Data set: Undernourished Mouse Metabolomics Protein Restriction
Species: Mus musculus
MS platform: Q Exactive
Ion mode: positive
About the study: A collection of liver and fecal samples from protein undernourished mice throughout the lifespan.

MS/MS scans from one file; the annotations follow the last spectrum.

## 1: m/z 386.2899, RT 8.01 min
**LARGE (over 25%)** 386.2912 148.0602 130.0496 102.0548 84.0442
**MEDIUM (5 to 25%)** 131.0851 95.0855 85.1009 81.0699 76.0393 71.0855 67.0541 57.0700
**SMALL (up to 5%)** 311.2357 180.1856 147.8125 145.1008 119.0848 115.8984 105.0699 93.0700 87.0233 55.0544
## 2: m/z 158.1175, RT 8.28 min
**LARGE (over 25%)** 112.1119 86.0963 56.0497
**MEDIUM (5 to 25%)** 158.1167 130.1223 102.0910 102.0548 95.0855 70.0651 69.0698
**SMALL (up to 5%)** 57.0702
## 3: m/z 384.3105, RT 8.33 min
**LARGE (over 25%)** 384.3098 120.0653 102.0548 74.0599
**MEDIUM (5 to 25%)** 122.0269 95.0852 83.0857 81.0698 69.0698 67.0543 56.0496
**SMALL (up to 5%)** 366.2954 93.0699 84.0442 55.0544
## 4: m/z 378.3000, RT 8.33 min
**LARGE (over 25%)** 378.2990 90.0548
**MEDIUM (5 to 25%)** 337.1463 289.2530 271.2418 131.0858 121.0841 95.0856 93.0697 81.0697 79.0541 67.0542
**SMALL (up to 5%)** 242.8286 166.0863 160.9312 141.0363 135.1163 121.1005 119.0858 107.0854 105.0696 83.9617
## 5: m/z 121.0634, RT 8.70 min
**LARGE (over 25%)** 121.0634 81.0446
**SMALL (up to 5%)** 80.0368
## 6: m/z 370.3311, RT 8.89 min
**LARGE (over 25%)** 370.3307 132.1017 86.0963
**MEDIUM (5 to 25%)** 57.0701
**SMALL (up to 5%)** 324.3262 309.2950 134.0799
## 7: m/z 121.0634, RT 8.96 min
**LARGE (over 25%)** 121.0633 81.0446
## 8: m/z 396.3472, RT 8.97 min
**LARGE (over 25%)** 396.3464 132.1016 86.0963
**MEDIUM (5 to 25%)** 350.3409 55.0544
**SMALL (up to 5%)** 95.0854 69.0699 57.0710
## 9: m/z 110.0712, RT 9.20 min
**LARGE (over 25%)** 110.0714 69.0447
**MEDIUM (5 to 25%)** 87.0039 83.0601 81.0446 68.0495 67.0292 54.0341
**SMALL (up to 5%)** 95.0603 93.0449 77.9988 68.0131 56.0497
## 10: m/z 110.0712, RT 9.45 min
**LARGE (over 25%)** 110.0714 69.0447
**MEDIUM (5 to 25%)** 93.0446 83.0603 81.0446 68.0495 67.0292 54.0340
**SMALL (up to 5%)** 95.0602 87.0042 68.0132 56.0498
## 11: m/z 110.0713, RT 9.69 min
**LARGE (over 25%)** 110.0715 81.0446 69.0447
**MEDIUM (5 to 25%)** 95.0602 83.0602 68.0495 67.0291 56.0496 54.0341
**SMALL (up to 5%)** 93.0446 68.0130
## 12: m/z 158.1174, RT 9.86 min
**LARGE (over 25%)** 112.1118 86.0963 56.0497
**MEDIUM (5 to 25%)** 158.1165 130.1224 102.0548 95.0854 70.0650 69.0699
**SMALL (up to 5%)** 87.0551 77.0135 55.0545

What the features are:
1 (386.2899): [M+H]+ of C21H39NO5; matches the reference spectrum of CCCCCCCCCCCCCCCC(=O)NC(CCC(=O)O)C(=O)O. The spectrum does not place double bonds or branches.
Annotated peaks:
- 55.0544 C4H7+
- 57.0700 C4H9+
- 67.0541 C5H7+
- 71.0855 C5H11+
- 81.0699 C6H9+
- 84.0442 C4H6NO+
- 85.1009 C6H13+
- 95.0855 C7H11+
- 102.0548 C4H8NO2+
- 130.0496 C5H8NO3+
- 148.0602 C5H10NO4+
- 386.2912 precursor
2 (158.1175): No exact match. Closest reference: Azepane-2-carboxylic acid, O=C(O)C1CCCCCN1 ([M+H]+ 144.1019), shifted by +14.0157 (+CH2). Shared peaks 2, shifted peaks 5. So [M+H]+ of C8H15NO2. The link is tentative.
Annotated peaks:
- 56.0497 C3H6N+
- 69.0698 C5H9+ (loss of C3H7NO2)
- 70.0651 C4H8N+ (loss of C4H8O2)
- 95.0855 C7H11+ (loss of CH5NO2)
- 112.1119 C7H14N+ (loss of CH2O2)
- 158.1167 precursor
3 (384.3105): The ion is C22H42NO4+. Class: Carboxylic acids and derivatives.
Annotated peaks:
- 56.0496 C3H6N+
- 67.0543 C5H7+
- 69.0698 C5H9+
- 74.0599 C3H8NO+
- 81.0698 C6H9+
- 83.0857 C6H11+
- 93.0699 C7H9+
- 95.0852 C7H11+
- 102.0548 C4H8NO2+
- 120.0653 C4H10NO3+
- 384.3098 precursor
4 (378.3000): The ion is C23H40NO3+. (p = 1.00).
Annotated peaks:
- 67.0542 C5H7+
- 79.0541 C6H7+
- 81.0697 C6H9+
- 90.0548 C3H8NO2+
- 93.0697 C7H9+
- 95.0856 C7H11+
- 105.0696 C8H9+
- 131.0858 C10H11+
- 271.2418 C20H31+
- 289.2530 C20H33O+ (loss of C3H7NO2)
- 378.2990 precursor
5 (121.0634): No annotation.
6 (370.3311): Likely formula C22H43NO3 ([M+H]+, ion C22H44NO3+). Class: Carboxylic acids and derivatives.
Annotated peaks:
- 57.0701 C4H9+
- 86.0963 C5H12N+
- 132.1017 C6H14NO2+
- 324.3262 C21H42NO+ (loss of CH2O2)
- 370.3307 precursor
Structure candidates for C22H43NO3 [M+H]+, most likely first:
- Leu-C16:0, CCCCCCCCCCCCCCCC(=O)NC(CC(C)C)C(=O)O 0.30
- N-Palmitoyl isoleucine, CCCCCCCCCCCCCCCC(=O)NC(C(=O)O)C(C)CC 0.09
- something else 0.61
7 (121.0634): Unknown.
8 (396.3472): Likely formula C24H45NO3 ([M+H]+, ion C24H46NO3+). Class: Carboxylic acids and derivatives.
Annotated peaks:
- 55.0544 C4H7+
- 69.0699 C5H9+
- 86.0963 C5H12N+
- 95.0854 C7H11+
- 132.1016 C6H14NO2+
- 350.3409 C23H44NO+ (loss of CH2O2)
- 396.3464 precursor
9 (110.0712): Unknown.
10 (110.0712): Unknown.
11 (110.0713): Unassigned.
12 (158.1174): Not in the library, but it fragments like Pipecolic acid (O=C(O)C1CCCCN1) offset by +28.0313 = +C2H4. 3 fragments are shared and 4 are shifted. That gives C8H15NO2 ([M+H]+). Treat the relationship as a lead only.
Annotated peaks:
- 55.0545 C4H7+
- 56.0497 C3H6N+
- 69.0699 C5H9+ (loss of C3H7NO2)
- 70.0650 C4H8N+ (loss of C4H8O2)
- 95.0854 C7H11+ (loss of CH5NO2)
- 112.1118 C7H14N+ (loss of CH2O2)
- 158.1165 precursor
